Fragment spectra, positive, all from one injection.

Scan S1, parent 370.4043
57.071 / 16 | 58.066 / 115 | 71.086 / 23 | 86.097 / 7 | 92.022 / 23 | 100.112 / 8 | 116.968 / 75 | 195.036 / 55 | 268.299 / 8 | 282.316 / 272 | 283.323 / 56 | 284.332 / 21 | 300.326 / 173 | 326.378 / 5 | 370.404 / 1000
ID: Fragments: 284.332 C19H42N+, 282.316 C19H40N+, 71.086 C5H11+, 58.066 C3H8N+. The ion is C24H52NO+. tR 16.5 min.

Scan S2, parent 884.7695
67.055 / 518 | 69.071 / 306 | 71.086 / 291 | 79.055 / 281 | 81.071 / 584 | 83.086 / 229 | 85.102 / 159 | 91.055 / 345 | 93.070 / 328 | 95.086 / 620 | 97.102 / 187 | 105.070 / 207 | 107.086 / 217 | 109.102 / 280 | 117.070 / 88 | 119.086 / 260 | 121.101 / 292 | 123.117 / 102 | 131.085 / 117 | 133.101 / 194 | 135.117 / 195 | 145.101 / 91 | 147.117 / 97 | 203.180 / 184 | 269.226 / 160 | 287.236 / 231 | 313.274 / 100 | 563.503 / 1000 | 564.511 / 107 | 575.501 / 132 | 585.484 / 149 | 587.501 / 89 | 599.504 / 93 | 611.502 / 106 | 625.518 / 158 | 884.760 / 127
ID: triacylglycerol; TG 53:5; C56H98O6; [M+NH4]+. tR 18.3 min.

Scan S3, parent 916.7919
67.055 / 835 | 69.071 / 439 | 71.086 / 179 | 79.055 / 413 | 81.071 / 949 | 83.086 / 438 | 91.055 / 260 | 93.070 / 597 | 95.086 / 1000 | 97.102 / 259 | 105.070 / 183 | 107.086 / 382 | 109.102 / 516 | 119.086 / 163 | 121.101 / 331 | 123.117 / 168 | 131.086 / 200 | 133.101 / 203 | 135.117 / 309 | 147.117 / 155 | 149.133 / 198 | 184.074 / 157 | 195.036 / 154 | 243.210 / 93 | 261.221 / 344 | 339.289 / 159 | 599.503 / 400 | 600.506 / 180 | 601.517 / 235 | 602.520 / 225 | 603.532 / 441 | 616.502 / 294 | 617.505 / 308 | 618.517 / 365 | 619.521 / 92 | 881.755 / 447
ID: The ion is C57H106NO7+. tR 17.1 min.

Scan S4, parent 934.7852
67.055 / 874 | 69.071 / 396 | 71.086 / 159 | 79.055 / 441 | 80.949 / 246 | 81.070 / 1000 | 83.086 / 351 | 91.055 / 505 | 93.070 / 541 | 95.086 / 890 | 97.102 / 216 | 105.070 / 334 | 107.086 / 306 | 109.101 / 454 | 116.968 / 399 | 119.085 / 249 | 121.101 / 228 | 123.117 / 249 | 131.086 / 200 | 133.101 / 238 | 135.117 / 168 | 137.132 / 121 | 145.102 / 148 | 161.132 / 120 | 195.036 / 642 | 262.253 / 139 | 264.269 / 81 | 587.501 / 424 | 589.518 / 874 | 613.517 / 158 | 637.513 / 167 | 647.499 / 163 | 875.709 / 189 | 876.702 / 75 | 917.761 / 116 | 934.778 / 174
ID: Likely formula C60H100O6 ([M+NH4]+, ion C60H104NO6+). tR 18.1 min.

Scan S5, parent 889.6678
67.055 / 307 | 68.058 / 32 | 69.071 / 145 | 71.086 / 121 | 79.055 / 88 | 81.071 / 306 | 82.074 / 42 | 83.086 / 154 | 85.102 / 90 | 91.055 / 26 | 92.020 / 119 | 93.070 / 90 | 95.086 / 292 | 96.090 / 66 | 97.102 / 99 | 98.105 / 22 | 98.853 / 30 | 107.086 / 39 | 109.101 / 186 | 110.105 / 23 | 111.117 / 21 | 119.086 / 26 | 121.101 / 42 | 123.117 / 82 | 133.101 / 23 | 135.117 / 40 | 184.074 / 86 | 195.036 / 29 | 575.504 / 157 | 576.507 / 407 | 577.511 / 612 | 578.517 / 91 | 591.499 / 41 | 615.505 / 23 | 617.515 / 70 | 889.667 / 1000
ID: Ion formula probably C55H94KO6+. tR 17.7 min.

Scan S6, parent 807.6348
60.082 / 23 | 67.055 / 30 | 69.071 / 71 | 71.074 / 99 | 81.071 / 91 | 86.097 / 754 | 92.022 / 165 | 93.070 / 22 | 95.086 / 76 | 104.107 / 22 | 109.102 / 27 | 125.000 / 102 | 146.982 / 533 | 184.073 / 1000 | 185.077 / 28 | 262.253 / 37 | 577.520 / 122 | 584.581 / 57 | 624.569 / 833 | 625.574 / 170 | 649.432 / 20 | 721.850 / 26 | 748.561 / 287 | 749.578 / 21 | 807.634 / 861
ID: Main product ions: 146.982 C2H5NaO4P+, 86.097 C5H12N+. The ion is C45H89N2NaO6P+. Class: Sphingolipids. tR 15.4 min.

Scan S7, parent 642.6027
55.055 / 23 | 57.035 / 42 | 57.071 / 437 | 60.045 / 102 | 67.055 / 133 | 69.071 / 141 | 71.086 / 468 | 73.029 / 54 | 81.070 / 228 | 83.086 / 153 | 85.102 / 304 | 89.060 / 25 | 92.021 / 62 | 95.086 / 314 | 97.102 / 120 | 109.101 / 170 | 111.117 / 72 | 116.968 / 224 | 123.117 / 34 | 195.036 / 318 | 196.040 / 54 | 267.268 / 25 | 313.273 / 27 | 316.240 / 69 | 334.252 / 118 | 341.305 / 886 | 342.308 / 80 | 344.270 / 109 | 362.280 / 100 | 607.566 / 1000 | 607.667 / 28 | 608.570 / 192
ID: Main product ions: 607.566 C39H75O4+, 71.086 C5H11+, 57.071 C4H9+. The ion is C39H80NO5+. tR 17.0 min.

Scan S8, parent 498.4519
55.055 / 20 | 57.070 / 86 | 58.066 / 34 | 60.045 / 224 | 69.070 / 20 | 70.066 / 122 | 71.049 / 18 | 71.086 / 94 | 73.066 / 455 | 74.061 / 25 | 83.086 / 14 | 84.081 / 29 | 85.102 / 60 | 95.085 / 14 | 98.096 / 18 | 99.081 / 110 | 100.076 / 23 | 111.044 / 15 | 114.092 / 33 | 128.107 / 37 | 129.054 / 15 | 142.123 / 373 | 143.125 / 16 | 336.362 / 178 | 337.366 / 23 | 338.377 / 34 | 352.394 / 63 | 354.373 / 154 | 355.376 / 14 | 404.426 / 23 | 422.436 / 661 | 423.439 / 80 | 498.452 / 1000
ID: Assigned ions: 422.436 C28H56NO+, 142.123 C8H16NO+, 73.066 C4H9O+, 60.045 C2H6NO+. The ion is C30H60NO4+. tR 15.3 min.

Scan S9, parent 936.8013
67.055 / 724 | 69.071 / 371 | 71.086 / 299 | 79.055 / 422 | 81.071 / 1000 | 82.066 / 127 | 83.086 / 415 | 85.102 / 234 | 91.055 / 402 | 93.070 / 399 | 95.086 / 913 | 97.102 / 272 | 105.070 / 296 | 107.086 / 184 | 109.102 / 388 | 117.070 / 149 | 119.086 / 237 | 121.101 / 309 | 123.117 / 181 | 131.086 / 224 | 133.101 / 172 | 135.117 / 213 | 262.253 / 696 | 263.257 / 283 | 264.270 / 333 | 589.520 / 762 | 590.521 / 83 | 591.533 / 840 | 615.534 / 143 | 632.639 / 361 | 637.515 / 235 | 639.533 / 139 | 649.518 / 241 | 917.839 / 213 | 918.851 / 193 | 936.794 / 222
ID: The ion is C60H106NO6+. tR 18.5 min.

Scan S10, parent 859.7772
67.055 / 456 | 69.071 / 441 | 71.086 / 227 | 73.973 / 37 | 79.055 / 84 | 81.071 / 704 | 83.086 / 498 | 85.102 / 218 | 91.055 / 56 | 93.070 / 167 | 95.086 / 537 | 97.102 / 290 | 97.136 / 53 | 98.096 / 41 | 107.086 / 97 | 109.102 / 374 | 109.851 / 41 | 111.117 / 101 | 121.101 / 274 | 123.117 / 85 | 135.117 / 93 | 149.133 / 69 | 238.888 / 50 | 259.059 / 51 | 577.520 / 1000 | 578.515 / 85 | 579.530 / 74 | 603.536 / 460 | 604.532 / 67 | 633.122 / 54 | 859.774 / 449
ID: Likely formula C55H102O6 ([M+H]+, ion C55H103O6+). tR 18.9 min.

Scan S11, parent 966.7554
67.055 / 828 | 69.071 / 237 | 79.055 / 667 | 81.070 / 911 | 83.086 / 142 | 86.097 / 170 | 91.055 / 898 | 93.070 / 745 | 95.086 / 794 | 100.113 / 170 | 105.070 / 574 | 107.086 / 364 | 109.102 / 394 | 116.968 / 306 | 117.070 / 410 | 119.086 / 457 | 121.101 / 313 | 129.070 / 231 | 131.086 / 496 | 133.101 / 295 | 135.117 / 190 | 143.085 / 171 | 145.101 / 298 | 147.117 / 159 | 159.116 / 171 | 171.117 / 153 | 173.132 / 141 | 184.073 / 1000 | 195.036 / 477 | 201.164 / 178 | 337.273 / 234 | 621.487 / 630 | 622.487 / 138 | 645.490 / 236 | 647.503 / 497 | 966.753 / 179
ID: Precursor ion composition C63H100NO6+; no structure assigned. tR 17.3 min.

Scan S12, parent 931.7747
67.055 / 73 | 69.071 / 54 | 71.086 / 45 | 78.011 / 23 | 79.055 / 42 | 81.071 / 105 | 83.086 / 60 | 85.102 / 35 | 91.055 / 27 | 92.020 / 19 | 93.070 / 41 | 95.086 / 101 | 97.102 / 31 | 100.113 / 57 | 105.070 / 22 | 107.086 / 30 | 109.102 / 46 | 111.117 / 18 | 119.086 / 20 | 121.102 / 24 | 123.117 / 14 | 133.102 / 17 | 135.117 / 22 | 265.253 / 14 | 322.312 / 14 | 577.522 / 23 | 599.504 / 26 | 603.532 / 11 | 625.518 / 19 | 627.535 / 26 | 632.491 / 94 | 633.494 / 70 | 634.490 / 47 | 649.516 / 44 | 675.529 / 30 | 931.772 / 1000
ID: Ion formula probably C59H104NaO6+. tR 18.7 min.

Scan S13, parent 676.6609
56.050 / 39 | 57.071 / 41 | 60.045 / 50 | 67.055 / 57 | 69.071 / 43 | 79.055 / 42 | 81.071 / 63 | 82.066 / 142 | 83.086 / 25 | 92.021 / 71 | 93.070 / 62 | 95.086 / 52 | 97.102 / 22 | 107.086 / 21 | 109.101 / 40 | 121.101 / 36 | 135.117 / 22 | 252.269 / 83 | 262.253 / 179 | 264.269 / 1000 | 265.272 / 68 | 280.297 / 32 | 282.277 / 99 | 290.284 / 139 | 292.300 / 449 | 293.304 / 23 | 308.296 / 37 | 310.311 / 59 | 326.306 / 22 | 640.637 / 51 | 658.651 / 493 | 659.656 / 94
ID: Likely formula C44H85NO3 ([M+H]+, ion C44H86NO3+). Class: Sphingolipids. tR 17.1 min.

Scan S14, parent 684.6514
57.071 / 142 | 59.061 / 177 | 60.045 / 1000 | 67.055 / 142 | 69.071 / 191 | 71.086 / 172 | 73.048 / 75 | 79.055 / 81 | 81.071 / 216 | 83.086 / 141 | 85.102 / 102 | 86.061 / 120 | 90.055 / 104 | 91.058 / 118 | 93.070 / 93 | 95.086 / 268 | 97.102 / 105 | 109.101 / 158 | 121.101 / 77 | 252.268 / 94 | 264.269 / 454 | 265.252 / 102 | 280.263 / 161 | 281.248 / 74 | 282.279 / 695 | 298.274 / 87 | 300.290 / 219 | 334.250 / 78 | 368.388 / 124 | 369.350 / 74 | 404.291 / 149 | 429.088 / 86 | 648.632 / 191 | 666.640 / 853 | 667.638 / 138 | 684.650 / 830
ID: Assigned ions: 666.640 C42H84NO4+, 264.269 C18H34N+, 60.045 C2H6NO+. Likely formula C42H85NO5 ([M+H]+, ion C42H86NO5+). tR 16.6 min.

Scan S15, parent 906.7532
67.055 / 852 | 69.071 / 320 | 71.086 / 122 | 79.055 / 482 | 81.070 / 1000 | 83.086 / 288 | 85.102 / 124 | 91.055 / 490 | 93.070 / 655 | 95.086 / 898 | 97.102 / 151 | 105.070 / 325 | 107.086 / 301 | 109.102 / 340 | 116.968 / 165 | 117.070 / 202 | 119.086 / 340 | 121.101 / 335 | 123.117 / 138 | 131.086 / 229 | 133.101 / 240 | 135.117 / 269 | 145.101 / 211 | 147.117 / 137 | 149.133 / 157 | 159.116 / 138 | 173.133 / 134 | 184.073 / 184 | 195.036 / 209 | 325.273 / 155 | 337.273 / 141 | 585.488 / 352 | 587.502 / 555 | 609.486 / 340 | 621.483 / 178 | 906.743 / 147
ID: Fragments: 95.086 C7H11+, 81.070 C6H9+, 67.055 C5H7+. Likely formula C58H96O6 ([M+NH4]+, ion C58H100NO6+). Class: Glycerolipids. tR 17.7 min.

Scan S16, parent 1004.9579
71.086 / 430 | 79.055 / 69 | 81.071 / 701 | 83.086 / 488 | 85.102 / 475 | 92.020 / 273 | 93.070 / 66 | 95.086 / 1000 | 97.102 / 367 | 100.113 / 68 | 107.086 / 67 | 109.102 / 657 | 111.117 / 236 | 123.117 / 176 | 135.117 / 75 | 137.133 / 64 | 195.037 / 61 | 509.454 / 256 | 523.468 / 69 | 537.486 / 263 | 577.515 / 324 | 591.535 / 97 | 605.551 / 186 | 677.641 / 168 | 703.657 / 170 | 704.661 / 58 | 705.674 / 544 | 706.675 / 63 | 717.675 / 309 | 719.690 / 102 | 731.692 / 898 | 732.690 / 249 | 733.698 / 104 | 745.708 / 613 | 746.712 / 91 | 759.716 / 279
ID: The ion is C64H126NO6+. tR 20.3 min.

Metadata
Organism: Homo sapiens
Instrument: Q-Exactive MS
Study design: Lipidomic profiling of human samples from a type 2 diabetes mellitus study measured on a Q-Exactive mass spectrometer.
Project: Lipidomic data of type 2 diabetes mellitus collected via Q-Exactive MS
Keywords: metabolomics
